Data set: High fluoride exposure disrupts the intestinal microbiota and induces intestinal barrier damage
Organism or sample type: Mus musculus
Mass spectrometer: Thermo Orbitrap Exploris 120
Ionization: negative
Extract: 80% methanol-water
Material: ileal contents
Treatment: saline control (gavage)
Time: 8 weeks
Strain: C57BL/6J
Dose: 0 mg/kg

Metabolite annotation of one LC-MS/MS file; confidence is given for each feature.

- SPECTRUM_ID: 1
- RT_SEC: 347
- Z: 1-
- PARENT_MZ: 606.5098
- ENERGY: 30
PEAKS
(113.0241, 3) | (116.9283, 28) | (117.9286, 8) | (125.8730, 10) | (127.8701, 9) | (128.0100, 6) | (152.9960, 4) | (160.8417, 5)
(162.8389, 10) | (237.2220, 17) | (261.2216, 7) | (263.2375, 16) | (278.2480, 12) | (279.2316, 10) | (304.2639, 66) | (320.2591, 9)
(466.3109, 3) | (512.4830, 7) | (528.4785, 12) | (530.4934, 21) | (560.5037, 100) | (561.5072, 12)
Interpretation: Ion formula C37H68NO5-; adduct and structure open. Likely class: Sphingolipids.
Peaks:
237.2220 = C16H29O-
261.2216 = C18H29O-
263.2375 = C18H31O-
278.2480 = C18H32NO-
279.2316 = C18H31O2-
304.2639 = C20H34NO-
320.2591 = C20H34NO2-
512.4830 = C35H62NO- loss of C2H6O4
528.4785 = C35H62NO2- loss of C2H6O3
530.4934 = C35H64NO2- loss of C2H4O3
560.5037 = C36H66NO3- loss of CH2O2

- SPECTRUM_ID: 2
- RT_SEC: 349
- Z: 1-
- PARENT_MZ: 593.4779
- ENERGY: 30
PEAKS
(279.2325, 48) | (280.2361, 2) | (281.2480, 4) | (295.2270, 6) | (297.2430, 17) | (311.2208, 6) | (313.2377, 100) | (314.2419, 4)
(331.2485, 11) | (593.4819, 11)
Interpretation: Ion formula C36H65O6-; adduct and structure open.
Peaks:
279.2325 = C18H31O2-
281.2480 = C18H33O2-
295.2270 = C18H31O3-
297.2430 = C18H33O3-
313.2377 = C18H33O4-
331.2485 = C18H35O5-
593.4819 = precursor

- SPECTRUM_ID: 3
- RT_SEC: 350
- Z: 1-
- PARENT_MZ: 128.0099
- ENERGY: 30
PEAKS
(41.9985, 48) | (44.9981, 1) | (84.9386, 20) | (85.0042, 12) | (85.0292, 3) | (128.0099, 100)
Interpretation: Ion formula C3H2N3O3-; adduct and structure open.
Peaks:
41.9985 = CNO- loss of C2H2N2O2
85.0042 = C2HN2O2- loss of HNCO
128.0099 = precursor

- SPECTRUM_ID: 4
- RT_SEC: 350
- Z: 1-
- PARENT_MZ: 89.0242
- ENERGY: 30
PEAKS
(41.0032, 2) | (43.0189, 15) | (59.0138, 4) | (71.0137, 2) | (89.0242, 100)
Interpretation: Ion formula C3H5O3-; adduct and structure open.
Peaks:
41.0032 = C2HO- loss of CH4O2
43.0189 = C2H3O- loss of CH2O2
59.0138 = C2H3O2- loss of CH2O
71.0137 = C3H3O2- loss of H2O
89.0242 = precursor

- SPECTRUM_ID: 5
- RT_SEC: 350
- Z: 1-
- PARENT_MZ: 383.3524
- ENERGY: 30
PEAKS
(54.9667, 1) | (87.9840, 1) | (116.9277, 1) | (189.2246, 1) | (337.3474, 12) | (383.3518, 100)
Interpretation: Ion formula C24H47O3-; adduct and structure open.
Peaks:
337.3474 = C23H45O- loss of CH2O2
383.3518 = precursor

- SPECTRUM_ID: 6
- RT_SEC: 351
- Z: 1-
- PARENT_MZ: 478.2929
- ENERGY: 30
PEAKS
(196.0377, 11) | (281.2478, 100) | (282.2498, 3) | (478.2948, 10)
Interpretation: Fragments are those of a lysophosphatidylethanolamine. Mass fits LPE 18:1, C23H46NO7P, as [M-H]-.
Peaks:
196.0377 = C5H11NO5P-
281.2478 = C18H33O2-
478.2948 = precursor

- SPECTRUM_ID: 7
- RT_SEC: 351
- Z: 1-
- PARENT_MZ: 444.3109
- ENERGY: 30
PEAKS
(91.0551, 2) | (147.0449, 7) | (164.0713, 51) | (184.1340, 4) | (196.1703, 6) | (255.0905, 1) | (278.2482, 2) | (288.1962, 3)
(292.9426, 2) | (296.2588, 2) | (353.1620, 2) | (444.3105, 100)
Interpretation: Likely formula C27H43NO4 ([M-H]-, ion C27H42NO4-).
Peaks:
147.0449 = C9H7O2-
164.0713 = C9H10NO2-
184.1340 = C10H18NO2-
196.1703 = C12H22NO-
288.1962 = C18H26NO2-
296.2588 = C18H34NO2-
444.3105 = precursor

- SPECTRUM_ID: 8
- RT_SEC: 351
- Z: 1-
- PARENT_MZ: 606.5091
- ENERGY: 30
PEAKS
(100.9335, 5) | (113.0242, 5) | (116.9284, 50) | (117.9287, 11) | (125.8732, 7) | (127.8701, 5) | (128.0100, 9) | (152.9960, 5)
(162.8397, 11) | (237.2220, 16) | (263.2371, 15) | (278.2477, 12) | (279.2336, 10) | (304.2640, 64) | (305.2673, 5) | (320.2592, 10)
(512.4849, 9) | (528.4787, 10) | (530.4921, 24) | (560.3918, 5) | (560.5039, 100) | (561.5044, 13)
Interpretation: Ion formula C37H68NO5-; adduct and structure open.
Peaks:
113.0242 = C5H5O3-
237.2220 = C16H29O-
263.2371 = C18H31O-
278.2477 = C18H32NO-
304.2640 = C20H34NO-
320.2592 = C20H34NO2-
528.4787 = C35H62NO2- loss of C2H6O3
530.4921 = C35H64NO2- loss of C2H4O3
560.5039 = C36H66NO3- loss of CH2O2

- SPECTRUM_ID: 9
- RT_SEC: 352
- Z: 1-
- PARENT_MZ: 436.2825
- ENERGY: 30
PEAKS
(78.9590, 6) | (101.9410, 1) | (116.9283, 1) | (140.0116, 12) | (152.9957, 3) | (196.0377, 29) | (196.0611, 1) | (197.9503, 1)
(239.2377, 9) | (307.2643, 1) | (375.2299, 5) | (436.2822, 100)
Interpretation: Ion formula C21H43NO6P-; adduct and structure open. Likely class: Glycerophospholipids.
Peaks:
78.9590 = O3P-
140.0116 = C2H7NO4P-
152.9957 = C3H6O5P-
196.0377 = C5H11NO5P-
239.2377 = C16H31O-
375.2299 = C19H36O5P- loss of C2H7NO
436.2822 = precursor

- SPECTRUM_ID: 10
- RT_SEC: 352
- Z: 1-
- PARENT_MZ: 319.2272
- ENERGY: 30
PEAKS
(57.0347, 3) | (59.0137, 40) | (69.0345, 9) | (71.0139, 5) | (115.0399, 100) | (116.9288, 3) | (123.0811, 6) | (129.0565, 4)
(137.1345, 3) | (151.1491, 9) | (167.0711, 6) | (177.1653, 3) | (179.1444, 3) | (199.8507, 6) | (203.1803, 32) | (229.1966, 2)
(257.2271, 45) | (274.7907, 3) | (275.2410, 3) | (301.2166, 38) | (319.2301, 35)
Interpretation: Lipid FA 20:4;O (C20H32O3, [M-H]-), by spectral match.
Peaks:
57.0347 = C3H5O-
59.0137 = C2H3O2-
69.0345 = C4H5O-
71.0139 = C3H3O2-
115.0399 = C5H7O3-
129.0565 = C6H9O3-
151.1491 = C11H19-
177.1653 = C13H21-
203.1803 = C15H23-
229.1966 = C17H25- loss of C3H6O3
257.2271 = C19H29- loss of CH2O3
301.2166 = C20H29O2- loss of H2O
319.2301 = precursor

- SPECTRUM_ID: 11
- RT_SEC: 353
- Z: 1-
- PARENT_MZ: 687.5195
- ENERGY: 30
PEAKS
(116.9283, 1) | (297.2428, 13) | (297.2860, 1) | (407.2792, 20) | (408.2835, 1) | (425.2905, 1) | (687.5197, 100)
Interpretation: Ion formula probably C42H71O7-.
Peaks:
297.2428 = C18H33O3-
407.2792 = C24H39O5-
687.5197 = precursor

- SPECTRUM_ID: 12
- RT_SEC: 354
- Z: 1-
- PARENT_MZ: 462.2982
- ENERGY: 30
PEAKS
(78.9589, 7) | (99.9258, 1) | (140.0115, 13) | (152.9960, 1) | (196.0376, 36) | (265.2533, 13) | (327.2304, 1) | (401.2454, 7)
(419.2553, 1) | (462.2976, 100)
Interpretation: Ion formula C23H45NO6P-; adduct and structure open.
Peaks:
78.9589 = O3P-
140.0115 = C2H7NO4P-
196.0376 = C5H11NO5P-
265.2533 = C18H33O-
401.2454 = C21H38O5P- loss of C2H7NO
462.2976 = precursor

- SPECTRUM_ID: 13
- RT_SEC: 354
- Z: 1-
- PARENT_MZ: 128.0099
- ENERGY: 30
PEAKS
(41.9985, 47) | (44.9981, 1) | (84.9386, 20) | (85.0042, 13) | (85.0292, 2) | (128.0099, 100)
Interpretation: Ion formula C3H2N3O3-; adduct and structure open.
Peaks:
41.9985 = CNO- loss of C2H2N2O2
85.0042 = C2HN2O2- loss of HNCO
128.0099 = precursor

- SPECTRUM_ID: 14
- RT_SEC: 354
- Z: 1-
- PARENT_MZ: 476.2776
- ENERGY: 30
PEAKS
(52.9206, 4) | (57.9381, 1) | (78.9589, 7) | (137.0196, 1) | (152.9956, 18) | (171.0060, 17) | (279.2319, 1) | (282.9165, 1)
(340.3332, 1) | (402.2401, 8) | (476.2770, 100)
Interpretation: Ion formula C23H43NO7P-; adduct and structure open.
Peaks:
78.9589 = O3P-
152.9956 = C3H6O5P-
171.0060 = C3H8O6P-
279.2319 = C18H31O2-
402.2401 = C20H37NO5P- loss of C3H6O2
476.2770 = precursor

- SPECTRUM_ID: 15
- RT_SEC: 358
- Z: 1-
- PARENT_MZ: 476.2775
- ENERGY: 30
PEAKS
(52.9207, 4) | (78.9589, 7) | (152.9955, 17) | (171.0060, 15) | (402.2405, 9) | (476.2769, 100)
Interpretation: Ion formula C23H43NO7P-; adduct and structure open.
Peaks:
78.9589 = O3P-
152.9955 = C3H6O5P-
171.0060 = C3H8O6P-
402.2405 = C20H37NO5P- loss of C3H6O2
476.2769 = precursor

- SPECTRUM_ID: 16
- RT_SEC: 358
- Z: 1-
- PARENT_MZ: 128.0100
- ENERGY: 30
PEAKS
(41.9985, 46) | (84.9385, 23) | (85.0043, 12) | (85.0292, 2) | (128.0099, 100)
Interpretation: Ion formula C3H2N3O3-; adduct and structure open.
Peaks:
41.9985 = CNO- loss of C2H2N2O2
85.0043 = C2HN2O2- loss of HNCO
128.0099 = precursor

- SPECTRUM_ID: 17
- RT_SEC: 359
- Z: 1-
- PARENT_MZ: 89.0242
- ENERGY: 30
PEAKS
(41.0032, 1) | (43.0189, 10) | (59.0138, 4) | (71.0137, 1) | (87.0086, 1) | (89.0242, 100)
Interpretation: Ion formula C3H5O3-; adduct and structure open. May be an in-source fragment.
Peaks:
41.0032 = C2HO- loss of CH4O2
43.0189 = C2H3O- loss of CH2O2
59.0138 = C2H3O2- loss of CH2O
71.0137 = C3H3O2- loss of H2O
89.0242 = precursor

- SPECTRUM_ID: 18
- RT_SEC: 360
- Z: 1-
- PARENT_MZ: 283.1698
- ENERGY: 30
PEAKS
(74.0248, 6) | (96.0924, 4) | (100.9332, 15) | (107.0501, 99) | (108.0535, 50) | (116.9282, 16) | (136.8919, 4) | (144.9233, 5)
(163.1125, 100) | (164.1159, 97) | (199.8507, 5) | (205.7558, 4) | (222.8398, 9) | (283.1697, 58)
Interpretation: Likely formula C19H24O2 ([M-H]-, ion C19H23O2-). Likely class: Benzene and substituted derivatives.
Peaks:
107.0501 = C7H7O-
163.1125 = C11H15O-
283.1697 = precursor
Structure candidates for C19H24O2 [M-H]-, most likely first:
Cc1ccc(O)c(Cc2cc(C)cc(C(C)(C)C)c2O)c1 (38%)
none of these (62%)

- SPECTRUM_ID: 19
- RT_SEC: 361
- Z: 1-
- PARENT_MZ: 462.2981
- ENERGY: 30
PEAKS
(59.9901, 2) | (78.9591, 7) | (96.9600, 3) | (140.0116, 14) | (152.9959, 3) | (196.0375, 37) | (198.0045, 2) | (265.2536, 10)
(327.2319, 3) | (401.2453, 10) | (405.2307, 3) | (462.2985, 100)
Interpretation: Ion formula C23H45NO6P-; adduct and structure open.
Peaks:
78.9591 = O3P-
140.0116 = C2H7NO4P-
152.9959 = C3H6O5P-
196.0375 = C5H11NO5P-
265.2536 = C18H33O-
327.2319 = C22H31O2-
401.2453 = C21H38O5P- loss of C2H7NO
462.2985 = precursor

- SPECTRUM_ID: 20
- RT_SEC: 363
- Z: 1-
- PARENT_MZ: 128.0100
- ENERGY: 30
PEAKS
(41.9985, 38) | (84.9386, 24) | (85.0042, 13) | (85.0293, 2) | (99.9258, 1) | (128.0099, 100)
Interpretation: Ion formula C3H2N3O3-; adduct and structure open.
Peaks:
41.9985 = CNO- loss of C2H2N2O2
85.0042 = C2HN2O2- loss of HNCO
128.0099 = precursor

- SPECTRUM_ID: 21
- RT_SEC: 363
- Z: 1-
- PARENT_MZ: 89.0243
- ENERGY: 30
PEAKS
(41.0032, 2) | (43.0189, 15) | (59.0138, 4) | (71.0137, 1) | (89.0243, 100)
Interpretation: Ion formula C3H5O3-; adduct and structure open. May be an in-source fragment.
Peaks:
41.0032 = C2HO- loss of CH4O2
43.0189 = C2H3O- loss of CH2O2
59.0138 = C2H3O2- loss of CH2O
71.0137 = C3H3O2- loss of H2O
89.0243 = precursor

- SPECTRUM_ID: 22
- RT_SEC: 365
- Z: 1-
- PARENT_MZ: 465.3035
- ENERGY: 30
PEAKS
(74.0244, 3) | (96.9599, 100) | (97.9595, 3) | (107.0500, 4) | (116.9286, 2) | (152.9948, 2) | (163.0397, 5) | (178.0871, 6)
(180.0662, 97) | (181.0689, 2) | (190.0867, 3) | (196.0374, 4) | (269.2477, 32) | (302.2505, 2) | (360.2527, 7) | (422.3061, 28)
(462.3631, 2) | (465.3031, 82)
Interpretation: cholesterol sulfate, CC(C)CCCC(C)C1CCC2C3CC=C4CC(OS(=O)(=O)O)CCC4(C)C3CCC12C or a close isomer (C27H46O4S, [M-H]-).
Peaks:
96.9599 = HO4S-
107.0500 = C7H7O-
163.0397 = C9H7O3-
269.2477 = C17H33O2-
465.3031 = precursor
Structure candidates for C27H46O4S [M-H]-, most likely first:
cholesterol sulfate, CC(C)CCCC(C)C1CCC2C3CC=C4CC(OS(=O)(=O)O)CCC4(C)C3CCC12C (43%)
CCC(C)CCC(C)C1CCC2C3CC=C4CC(OS(=O)(=O)O)CCC4(C)C3CCC12C (in silico) (3%)
none of these (54%)

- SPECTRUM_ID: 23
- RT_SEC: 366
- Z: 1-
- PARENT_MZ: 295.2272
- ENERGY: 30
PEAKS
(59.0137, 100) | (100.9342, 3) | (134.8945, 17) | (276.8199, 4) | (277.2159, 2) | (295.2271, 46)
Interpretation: Ion formula C18H31O3-; adduct and structure open.
Peaks:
59.0137 = C2H3O2-
295.2271 = precursor

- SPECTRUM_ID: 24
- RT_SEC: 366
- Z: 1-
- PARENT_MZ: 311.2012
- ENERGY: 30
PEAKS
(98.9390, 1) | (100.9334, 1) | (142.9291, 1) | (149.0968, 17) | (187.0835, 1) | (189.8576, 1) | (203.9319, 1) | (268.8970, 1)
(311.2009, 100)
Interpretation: Likely formula C21H28O2 ([M-H]-, ion C21H27O2-). Likely class: Benzene and substituted derivatives.
Peaks:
149.0968 = C10H13O-
311.2009 = precursor
Structure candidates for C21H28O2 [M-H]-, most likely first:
2-[(3,5-diethyl-2-hydroxyphenyl)methyl]-4,6-diethylphenol, CCc1cc(CC)c(O)c(Cc2cc(CC)cc(CC)c2O)c1 (10%)
4-tert-butyl-2-[(5-tert-butyl-2-hydroxyphenyl)methyl]phenol, CC(C)(C)c1ccc(O)c(Cc2cc(C(C)(C)C)ccc2O)c1 (7%)
2-tert-butyl-6-[(3-tert-butyl-2-hydroxyphenyl)methyl]phenol, CC(C)(C)c1cccc(Cc2cccc(C(C)(C)C)c2O)c1O (5%)
2-tert-butyl-4-[(3-tert-butyl-4-hydroxyphenyl)methyl]phenol, CC(C)(C)c1cc(Cc2ccc(O)c(C(C)(C)C)c2)ccc1O (4%)
Cc1cc(O)c(C(C)C)cc1Cc1cc(C(C)C)c(O)cc1C (4%)
none of these (70%)

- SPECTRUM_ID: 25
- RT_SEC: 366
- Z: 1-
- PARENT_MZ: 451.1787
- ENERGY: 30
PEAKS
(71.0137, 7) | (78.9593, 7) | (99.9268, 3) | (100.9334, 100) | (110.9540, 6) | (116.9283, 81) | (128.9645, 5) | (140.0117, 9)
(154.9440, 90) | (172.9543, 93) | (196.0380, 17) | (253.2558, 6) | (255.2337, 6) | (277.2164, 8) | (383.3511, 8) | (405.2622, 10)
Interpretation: No annotation.
